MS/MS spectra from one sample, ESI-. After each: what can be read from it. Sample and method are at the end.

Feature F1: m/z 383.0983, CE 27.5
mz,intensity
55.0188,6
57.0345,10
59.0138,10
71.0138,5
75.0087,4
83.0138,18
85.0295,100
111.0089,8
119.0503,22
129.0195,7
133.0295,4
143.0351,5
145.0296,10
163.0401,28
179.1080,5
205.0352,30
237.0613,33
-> Likely formula C17H20O10 ([M-H]-, ion C17H19O10-). Estimated probability 0.99.
Annotated peaks: 237.0613 C8H13O8- (loss of C9H6O2); 205.0352 C7H9O7- (loss of C10H10O3); 179.1080 C11H15O2-; 163.0401 C9H7O3-; 145.0296 C9H5O2-; 143.0351 C6H7O4-; 133.0295 C8H5O2-; 129.0195 C5H5O4-; 119.0503 C8H7O-; 111.0089 C5H3O3-; 85.0295 C4H5O2-; 83.0138 C4H3O2-; 75.0087 C2H3O3-; 71.0138 C3H3O2-; 59.0138 C2H3O2-; 57.0345 C3H5O-; 55.0188 C3H3O-

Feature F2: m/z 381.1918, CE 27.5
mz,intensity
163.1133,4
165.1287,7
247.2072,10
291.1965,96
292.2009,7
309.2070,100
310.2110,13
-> Ion formula C20H29O7-; adduct and structure open. Estimated probability 0.98.
Annotated peaks: 309.2070 C18H29O4- (loss of C2O3); 291.1965 C18H27O3- (loss of C2H2O4); 247.2072 C17H27O- (loss of C3H2O6); 165.1287 C11H17O-; 163.1133 C11H15O-

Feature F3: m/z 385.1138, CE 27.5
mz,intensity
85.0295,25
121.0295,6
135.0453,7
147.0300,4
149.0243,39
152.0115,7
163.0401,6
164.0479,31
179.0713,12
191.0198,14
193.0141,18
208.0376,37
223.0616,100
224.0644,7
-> Likely formula C17H22O10 ([M-H]-, ion C17H21O10-). Estimated probability 0.96.
Structure candidates for C17H22O10 [M-H]-, most likely first: Sinapic acid O-glucoside, COc1cc(C=CC(=O)O)cc(OC)c1OC1OC(CO)C(O)C(O)C1O 49%; Sinapoylhexoside, COc1cc(C=CC(=O)OC2OC(CO)C(O)C(O)C2O)cc(OC)c1O 16%; other 35%
Annotated peaks: 223.0616 C11H11O5- (loss of C6H10O5); 208.0376 C10H8O5-•; 193.0141 C9H5O5- (loss of C8H16O5); 191.0198 C6H7O7- (loss of C11H14O3); 179.0713 C10H11O3-; 164.0479 C9H8O3-•; 163.0401 C9H7O3-; 149.0243 C8H5O3-; 147.0300 C5H7O5-; 135.0453 C8H7O2-; 121.0295 C7H5O2-; 85.0295 C4H5O2-

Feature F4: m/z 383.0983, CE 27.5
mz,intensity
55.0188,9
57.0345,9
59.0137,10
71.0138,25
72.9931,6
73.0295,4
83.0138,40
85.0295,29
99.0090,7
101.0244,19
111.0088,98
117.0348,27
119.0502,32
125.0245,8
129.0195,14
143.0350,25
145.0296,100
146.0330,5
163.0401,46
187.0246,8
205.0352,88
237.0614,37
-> Ion formula C17H19O10-; adduct and structure open. Estimated probability 1.00.
Annotated peaks: 237.0614 C8H13O8- (loss of C9H6O2); 205.0352 C7H9O7- (loss of C10H10O3); 187.0246 C7H7O6- (loss of C10H12O4); 163.0401 C9H7O3-; 145.0296 C9H5O2-; 143.0350 C6H7O4-; 129.0195 C5H5O4-; 125.0245 C6H5O3-; 119.0502 C8H7O-; 117.0348 C8H5O-; 111.0088 C5H3O3-; 101.0244 C4H5O3-; 99.0090 C4H3O3-; 85.0295 C4H5O2-; 83.0138 C4H3O2-; 73.0295 C3H5O2-; 72.9931 C2HO3-; 71.0138 C3H3O2-; 59.0137 C2H3O2-; 57.0345 C3H5O-; 55.0188 C3H3O-

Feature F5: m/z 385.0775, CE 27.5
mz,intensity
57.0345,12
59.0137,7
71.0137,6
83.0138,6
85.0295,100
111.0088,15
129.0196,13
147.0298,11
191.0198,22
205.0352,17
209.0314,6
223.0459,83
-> Likely formula C16H18O11 ([M-H]-, ion C16H17O11-). Class: Organooxygen compounds. Estimated probability 1.00.
Structure candidates for C16H18O11 [M-H]-, most likely first: COC(C(O)C(=O)O)C(O)C(OC(=O)C=Cc1ccc(O)c(O)c1)C(=O)O (in silico) 13%; other 87%
Annotated peaks: 223.0459 C7H11O8- (loss of C9H6O3); 209.0314 C6H9O8- (loss of C10H8O3); 205.0352 C7H9O7- (loss of C9H8O4); 191.0198 C6H7O7- (loss of C10H10O4); 147.0298 C5H7O5-; 129.0196 C5H5O4-; 111.0088 C5H3O3-; 85.0295 C4H5O2-; 83.0138 C4H3O2-; 71.0137 C3H3O2-; 59.0137 C2H3O2-; 57.0345 C3H5O-

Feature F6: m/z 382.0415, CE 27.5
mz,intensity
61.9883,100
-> Formula only (level 4): ion C15H12NO11-; adduct uncertain.

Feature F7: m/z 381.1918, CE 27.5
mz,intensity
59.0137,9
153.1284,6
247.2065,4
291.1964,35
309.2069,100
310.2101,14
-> Ion formula C20H29O7-; adduct and structure open. Estimated probability 0.98.
Annotated peaks: 309.2069 C18H29O4- (loss of C2O3); 291.1964 C18H27O3- (loss of C2H2O4); 247.2065 C17H27O- (loss of C3H2O6); 153.1284 C10H17O-; 59.0137 C2H3O2-

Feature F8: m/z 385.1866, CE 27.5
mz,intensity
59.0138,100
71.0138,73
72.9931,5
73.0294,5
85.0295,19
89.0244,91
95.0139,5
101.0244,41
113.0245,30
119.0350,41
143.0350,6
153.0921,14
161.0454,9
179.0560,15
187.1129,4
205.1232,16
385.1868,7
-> Likely formula C19H30O8 ([M-H]-, ion C19H29O8-). Estimated probability 0.99.
Annotated peaks: 385.1868 precursor; 205.1232 C13H17O2- (loss of C6H12O6); 187.1129 C13H15O- (loss of C6H14O7); 179.0560 C6H11O6-; 161.0454 C6H9O5-; 153.0921 C9H13O2-; 143.0350 C6H7O4-; 119.0350 C4H7O4-; 113.0245 C5H5O3-; 101.0244 C4H5O3-; 95.0139 C5H3O2-; 89.0244 C3H5O3-; 85.0295 C4H5O2-; 73.0294 C3H5O2-; 72.9931 C2HO3-; 71.0138 C3H3O2-; 59.0138 C2H3O2-

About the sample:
Source given for the study: Begonia cucullata
MS platform: Q Exactive
Dataset: Reference metabolome of Begonia cucullata, several tissues, redundant spectra removed
